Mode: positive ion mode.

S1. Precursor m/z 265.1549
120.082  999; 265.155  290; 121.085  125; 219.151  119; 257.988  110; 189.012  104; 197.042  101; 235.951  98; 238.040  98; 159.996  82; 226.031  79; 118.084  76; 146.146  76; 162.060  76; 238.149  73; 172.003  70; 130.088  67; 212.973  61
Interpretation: Likely formula C14H20N2O3 ([M+H]+, ion C14H21N2O3+). Retention time: 1.6 min.
Peak assignments: m/z 265.155 C14H21N2O3+ precursor | m/z 120.082 C8H10N+ loss of C6H11NO3
Possible structures for C14H20N2O3 [M+H]+ (probability): 0.14 Phenylalanylvaline, CC(C)C(NC(=O)C(N)Cc1ccccc1)C(=O)O | 0.86 none of these

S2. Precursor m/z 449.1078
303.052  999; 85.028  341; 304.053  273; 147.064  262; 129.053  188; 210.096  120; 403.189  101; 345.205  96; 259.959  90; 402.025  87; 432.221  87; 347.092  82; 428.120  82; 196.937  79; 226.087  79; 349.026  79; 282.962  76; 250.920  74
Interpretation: Ion formula C21H21O11+; adduct and structure open. Likely class: Flavonoids. Retention time: 3.0 min.
Peak assignments: m/z 303.052 C15H11O7+ loss of C6H10O4 | m/z 147.064 C6H11O4+ | m/z 129.053 C6H9O3+ | m/z 85.028 C4H5O2+

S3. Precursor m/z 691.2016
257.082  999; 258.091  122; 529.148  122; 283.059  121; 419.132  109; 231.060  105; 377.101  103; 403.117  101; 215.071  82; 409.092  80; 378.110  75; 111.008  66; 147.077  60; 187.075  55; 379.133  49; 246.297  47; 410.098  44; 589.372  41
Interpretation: Likely formula C36H34O14 ([M+H]+, ion C36H35O14+). Retention time: 3.5 min.
Peak assignments: m/z 529.148 C30H25O9+ loss of C6H10O5 | m/z 419.132 C21H23O9+ | m/z 409.092 C22H17O8+ | m/z 403.117 C24H19O6+ | m/z 379.133 C26H19O3+ | m/z 377.101 C22H17O6+ | m/z 283.059 C16H11O5+ | m/z 257.082 C15H13O4+ | m/z 215.071 C13H11O3+ | m/z 187.075 C12H11O2+ | m/z 111.008 C5H3O3+
Possible structures for C36H34O14 [M+H]+ (probability): 0.18 O=C1CC(c2ccc(O)cc2)Oc2c1c(O)cc(O)c2C1CC(c2ccc(O)cc2)Oc2cc(O)cc(OC3OC(CO)C(O)C(O)C3O)c21 (in silico) | 0.82 none of these

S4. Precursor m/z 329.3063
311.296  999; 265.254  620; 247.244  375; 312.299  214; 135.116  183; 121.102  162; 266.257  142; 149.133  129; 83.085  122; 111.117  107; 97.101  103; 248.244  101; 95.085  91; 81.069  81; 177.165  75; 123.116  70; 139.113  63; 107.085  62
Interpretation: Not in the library, but it fragments like MG 18:1 offset by -27.9949 = -CO. (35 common, 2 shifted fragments) Formula C20H40O3, [M+H]+. The scaffold is a hypothesis. Retention time: 7.5 min.
Peak assignments: m/z 311.296 C20H39O2+ loss of H2O | m/z 265.254 C18H33O+ loss of C2H8O2 | m/z 247.244 C18H31+ loss of C2H10O3 | m/z 177.165 C13H21+ loss of C7H20O3 | m/z 149.133 C11H17+ loss of C9H24O3 | m/z 135.116 C10H15+ loss of C10H26O3 | m/z 123.116 C9H15+ | m/z 121.102 C9H13+ | m/z 111.117 C8H15+ | m/z 107.085 C8H11+ | m/z 97.101 C7H13+ | m/z 95.085 C7H11+ | m/z 83.085 C6H11+ | m/z 81.069 C6H9+

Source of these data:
Organism: Homo sapiens
Mass spectrometer: impact
This injection: extract: ethanol-water (9:1); time: day 24; clinical group: healthy; material: feces; method: C18 reverse phase, ESI positive, Maxis Impact HD
Study: Malawi Legume Study
Tags: Stool, metabolomics
MassIVE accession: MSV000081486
